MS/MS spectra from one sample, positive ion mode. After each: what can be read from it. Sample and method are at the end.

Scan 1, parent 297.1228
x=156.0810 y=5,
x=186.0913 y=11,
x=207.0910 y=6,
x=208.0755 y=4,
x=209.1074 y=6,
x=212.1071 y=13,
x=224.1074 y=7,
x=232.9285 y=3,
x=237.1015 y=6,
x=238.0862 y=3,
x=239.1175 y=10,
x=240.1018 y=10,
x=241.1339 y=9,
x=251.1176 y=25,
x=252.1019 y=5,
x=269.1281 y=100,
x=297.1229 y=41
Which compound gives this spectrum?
Ion C17H17N2O3+, likely [M+H]+ of C17H16N2O3; structure open. Observed at 3.4 min.

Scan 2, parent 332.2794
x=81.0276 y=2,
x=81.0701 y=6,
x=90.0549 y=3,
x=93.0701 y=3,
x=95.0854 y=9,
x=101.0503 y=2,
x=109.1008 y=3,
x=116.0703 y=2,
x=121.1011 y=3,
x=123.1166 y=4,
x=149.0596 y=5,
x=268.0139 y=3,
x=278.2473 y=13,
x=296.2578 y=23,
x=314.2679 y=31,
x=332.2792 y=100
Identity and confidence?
Ion C18H38NO4+, likely [M+H]+ of C18H37NO4; structure open. Observed at 3.5 min.

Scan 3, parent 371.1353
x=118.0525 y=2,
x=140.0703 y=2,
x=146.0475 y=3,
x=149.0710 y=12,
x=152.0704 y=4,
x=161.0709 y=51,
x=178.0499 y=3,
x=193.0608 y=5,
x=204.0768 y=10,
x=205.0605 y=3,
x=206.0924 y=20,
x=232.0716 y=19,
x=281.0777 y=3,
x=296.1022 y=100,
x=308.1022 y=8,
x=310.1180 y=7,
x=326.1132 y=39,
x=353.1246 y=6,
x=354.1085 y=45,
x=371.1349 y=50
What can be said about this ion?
Ion formula probably C18H19N4O5+. Observed at 3.5 min.

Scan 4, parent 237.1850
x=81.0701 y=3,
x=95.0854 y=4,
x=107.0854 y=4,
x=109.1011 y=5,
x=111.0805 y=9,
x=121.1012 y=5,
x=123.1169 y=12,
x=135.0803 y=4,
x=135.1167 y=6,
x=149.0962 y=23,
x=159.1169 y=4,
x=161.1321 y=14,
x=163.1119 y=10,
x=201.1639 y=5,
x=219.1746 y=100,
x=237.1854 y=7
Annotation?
Ion C15H25O2+, likely [M+H]+ of C15H24O2; structure open. Class: Prenol lipids. Observed at 3.5 min.
Candidates for C15H24O2 [M+H]+, with the chance of each: 24% CC1=CC2C(CC1=O)C(C)CC(O)C2C(C)C | 21% Carissone, CC1=C2CC(C(C)(C)O)CCC2(C)CCC1=O | 4% 11-hydroxyeremophil-1(10)-en-2-one, CC1CC(=O)C=C2CCC(C(C)(C)O)CC21C | 3% CC1CC(=O)C2=C1CC(C(C)(C)O)CCC2C | 48% not listed

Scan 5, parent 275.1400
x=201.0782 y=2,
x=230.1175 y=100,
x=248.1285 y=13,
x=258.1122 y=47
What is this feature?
Level 4: C15H18N2O3 | [M+H]+. Observed at 3.6 min.

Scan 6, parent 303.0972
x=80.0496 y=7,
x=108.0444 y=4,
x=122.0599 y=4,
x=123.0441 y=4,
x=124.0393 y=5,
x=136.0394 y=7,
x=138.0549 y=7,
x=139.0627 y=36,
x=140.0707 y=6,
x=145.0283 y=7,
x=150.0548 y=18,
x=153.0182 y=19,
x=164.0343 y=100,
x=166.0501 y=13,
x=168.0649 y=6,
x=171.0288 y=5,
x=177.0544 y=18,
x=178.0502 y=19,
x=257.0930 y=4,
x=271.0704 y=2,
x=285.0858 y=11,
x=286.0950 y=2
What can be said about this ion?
Ion C15H15N2O5+, likely [M+H]+ of C15H14N2O5; structure open. Observed at 3.6 min.

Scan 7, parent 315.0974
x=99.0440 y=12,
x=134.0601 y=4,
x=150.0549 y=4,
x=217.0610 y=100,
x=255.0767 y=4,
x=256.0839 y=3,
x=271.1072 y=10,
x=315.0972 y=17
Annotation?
Level 4: C16H14N2O5 | [M+H]+. Observed at 3.7 min.

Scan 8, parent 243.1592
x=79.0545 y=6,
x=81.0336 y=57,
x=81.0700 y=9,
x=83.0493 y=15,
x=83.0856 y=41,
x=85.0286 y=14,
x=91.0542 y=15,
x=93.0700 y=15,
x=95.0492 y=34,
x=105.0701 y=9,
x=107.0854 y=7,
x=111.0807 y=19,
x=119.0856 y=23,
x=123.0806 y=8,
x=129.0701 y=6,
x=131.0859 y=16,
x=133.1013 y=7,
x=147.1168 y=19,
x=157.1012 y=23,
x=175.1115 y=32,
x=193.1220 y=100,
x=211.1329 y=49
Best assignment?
Ion C13H23O4+, likely [M+H]+ of C13H22O4; structure open. Observed at 3.7 min.

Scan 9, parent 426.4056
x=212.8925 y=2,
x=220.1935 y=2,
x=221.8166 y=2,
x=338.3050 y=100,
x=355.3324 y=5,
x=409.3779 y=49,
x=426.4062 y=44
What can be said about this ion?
Ion C25H52N3O2+, likely [M+H]+ of C25H51N3O2; structure open. Observed at 3.8 min.
Candidates for C25H51N3O2 [M+H]+, with the chance of each: 9% CCCCCCCCCC(=O)CCCCCCCC(=O)NCCCNCCCCN (in silico) | 4% CCCCCCCCCCC(=O)CCCCCCC(=O)NCCCNCCCCN (in silico) | 87% not listed

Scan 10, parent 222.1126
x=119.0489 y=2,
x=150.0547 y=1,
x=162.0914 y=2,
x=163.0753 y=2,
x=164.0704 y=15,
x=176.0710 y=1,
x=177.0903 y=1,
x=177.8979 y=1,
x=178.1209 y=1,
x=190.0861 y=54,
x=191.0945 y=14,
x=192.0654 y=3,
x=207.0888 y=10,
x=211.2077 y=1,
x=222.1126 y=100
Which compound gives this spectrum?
Ion C12H16NO3+, likely [M+H]+ of C12H15NO3; structure open. Observed at 3.8 min.
Candidates for C12H15NO3 [M+H]+, with the chance of each: 13% 4,7-dimethoxy-2,3-dimethyl-1-benzofuran-6-amine, COc1c(N)cc(OC)c2c(C)c(C)oc12 | 8% 6,7-dimethoxy-2-methyl-3,4-dihydroisoquinolin-8-one, COC1=C(OC)C(=O)C2=CN(C)CCC2=C1 | 4% 7,8-dimethoxy-2-methyl-3,4-dihydroisoquinolin-2-ium-6-ol, COC1=C(OC)C2=CN(C)CCC2=CC1=O | 75% not listed

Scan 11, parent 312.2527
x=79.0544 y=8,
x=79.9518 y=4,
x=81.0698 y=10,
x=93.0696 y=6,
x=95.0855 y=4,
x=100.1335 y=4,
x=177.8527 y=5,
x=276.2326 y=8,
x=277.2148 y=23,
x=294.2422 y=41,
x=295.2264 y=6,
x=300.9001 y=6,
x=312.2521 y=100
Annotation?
Ion formula C18H34NO3+; adduct and structure open. Observed at 3.9 min.

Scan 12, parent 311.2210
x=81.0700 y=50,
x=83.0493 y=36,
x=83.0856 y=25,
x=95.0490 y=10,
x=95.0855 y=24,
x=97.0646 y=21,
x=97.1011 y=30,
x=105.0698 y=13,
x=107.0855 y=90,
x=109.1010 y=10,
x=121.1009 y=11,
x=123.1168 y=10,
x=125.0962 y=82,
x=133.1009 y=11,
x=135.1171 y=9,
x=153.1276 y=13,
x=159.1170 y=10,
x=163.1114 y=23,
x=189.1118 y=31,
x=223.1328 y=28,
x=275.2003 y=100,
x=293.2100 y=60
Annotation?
Ion formula C18H31O4+; adduct and structure open. Class: Fatty Acyls. Observed at 3.9 min.

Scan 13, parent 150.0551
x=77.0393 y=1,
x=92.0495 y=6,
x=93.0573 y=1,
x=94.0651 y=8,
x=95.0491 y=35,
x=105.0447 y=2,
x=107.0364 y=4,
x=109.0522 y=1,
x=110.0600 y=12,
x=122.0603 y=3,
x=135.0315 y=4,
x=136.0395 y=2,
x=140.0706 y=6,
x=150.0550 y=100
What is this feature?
Ion formula C8H8NO2+; adduct and structure open. Observed at 4.0 min.

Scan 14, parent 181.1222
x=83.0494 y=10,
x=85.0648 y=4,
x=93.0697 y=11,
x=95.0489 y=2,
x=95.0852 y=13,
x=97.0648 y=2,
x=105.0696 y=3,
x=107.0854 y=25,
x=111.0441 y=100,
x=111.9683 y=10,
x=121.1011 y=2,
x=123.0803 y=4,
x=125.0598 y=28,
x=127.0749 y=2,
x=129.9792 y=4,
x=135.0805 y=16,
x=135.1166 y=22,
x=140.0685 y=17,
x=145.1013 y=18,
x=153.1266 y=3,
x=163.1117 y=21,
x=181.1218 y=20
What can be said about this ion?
Ion C11H17O2+, likely [M+H]+ of C11H16O2; structure open. Observed at 4.0 min.

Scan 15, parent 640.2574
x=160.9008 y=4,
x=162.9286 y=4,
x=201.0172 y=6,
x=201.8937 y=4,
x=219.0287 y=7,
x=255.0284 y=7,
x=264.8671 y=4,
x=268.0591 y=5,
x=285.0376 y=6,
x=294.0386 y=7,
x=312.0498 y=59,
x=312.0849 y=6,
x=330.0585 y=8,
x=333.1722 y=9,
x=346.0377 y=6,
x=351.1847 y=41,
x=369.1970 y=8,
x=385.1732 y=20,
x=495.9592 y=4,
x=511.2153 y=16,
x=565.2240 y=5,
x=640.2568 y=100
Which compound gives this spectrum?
Not annotated. Observed at 4.1 min.

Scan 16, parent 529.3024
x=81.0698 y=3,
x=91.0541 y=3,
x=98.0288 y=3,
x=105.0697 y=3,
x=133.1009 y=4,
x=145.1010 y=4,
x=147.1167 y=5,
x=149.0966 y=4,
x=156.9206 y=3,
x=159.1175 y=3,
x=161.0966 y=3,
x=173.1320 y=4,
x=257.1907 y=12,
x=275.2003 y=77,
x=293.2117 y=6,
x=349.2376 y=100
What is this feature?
Ion C27H45O10+, likely [M+H]+ of C27H44O10; structure open. Class: Fatty Acyls. Observed at 4.1 min.
Candidates for C27H44O10 [M+H]+, with the chance of each: 13% CCC=CCC1C(=O)C=CC1CCCCCCCC(=O)OCC(O)COC1OC(CO)C(O)C(O)C1O | 87% not listed

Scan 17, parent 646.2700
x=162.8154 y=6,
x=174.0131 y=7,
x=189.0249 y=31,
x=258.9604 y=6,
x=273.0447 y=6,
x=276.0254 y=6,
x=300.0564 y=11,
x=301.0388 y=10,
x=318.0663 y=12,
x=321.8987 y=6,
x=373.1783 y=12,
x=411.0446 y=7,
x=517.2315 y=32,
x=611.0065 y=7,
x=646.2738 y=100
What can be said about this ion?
No confident match or formula. Observed at 4.1 min.

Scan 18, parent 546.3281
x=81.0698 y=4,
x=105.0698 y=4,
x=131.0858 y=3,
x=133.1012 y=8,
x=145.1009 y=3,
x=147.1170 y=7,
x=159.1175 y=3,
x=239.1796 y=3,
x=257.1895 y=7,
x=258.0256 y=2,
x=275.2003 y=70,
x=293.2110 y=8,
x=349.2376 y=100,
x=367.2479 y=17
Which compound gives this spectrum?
Ion C27H48NO10+, likely [M+NH4]+ of C27H44O10; structure open. Class: Fatty Acyls. Observed at 4.2 min.

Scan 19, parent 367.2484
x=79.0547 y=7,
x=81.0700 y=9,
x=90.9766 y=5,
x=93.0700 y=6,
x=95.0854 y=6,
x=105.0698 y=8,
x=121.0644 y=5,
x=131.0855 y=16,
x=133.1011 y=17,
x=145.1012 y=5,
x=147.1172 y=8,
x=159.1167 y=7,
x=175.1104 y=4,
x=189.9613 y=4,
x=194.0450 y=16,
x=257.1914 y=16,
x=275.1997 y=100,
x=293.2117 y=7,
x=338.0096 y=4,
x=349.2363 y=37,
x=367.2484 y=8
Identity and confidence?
Ion formula C21H35O5+; adduct and structure open. May be an in-source fragment of scan 18. Observed at 4.2 min.

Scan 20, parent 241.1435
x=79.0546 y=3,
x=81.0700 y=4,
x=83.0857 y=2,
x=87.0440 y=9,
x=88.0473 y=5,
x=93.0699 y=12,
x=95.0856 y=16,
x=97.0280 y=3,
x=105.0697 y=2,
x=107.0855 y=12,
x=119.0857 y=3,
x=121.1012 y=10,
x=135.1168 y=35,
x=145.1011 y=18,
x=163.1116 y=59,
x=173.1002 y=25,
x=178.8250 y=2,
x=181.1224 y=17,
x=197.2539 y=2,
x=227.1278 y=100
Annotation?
Ion C13H21O4+, likely [M+H]+ of C13H20O4; structure open. Observed at 4.3 min.

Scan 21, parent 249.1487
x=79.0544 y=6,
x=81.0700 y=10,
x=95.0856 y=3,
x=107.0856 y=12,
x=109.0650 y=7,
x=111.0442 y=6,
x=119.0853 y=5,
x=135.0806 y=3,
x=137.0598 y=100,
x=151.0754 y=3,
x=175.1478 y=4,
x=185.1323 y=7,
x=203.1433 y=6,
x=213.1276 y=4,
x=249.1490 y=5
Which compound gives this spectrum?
Ion formula C15H21O3+; adduct and structure open. Observed at 4.5 min.

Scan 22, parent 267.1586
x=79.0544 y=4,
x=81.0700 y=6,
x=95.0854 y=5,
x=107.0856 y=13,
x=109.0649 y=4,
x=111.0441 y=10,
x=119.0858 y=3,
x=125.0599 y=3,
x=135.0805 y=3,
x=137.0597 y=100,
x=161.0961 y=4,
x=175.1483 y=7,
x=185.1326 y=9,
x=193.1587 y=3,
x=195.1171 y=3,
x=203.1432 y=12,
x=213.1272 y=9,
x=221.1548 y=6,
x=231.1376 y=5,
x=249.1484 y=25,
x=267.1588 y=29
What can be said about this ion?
Ion formula C15H23O4+; adduct and structure open. Observed at 4.5 min.

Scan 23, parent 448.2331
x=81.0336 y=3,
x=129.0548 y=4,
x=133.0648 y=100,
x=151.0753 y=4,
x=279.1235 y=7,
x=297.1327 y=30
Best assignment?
Ion C24H34NO7+, likely [M+NH4]+ of C24H30O7; structure open. Class: Benzene and substituted derivatives. Observed at 4.6 min.

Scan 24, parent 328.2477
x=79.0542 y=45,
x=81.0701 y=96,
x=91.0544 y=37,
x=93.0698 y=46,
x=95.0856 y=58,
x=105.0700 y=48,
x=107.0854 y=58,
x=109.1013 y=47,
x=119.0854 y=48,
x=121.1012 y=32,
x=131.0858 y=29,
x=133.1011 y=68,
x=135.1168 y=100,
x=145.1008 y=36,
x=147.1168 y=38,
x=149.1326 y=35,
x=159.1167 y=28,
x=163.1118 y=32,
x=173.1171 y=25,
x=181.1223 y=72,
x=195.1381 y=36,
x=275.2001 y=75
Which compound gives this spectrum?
Ion formula C18H34NO4+; adduct and structure open. Observed at 4.8 min.

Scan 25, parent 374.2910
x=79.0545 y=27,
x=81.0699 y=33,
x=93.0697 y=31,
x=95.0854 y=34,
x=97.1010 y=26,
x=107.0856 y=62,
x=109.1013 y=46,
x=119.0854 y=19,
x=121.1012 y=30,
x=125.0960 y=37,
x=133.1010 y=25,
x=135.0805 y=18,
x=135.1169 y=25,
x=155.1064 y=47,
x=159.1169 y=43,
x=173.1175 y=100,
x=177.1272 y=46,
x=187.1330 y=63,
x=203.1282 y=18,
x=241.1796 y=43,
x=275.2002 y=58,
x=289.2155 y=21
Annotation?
Ion C20H40NO5+, likely [M+NH4]+ of C20H36O5; structure open. Observed at 4.8 min.

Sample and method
Organism: Zea mays, Bacillus subtilis
MS platform: Q-Exactive
Preparation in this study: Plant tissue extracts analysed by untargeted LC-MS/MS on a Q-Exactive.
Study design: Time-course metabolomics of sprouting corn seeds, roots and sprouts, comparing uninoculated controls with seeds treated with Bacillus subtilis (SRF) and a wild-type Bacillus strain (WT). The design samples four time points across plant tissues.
Run details: time: time point T3; material: sprout
Study: Corn Time Laps II
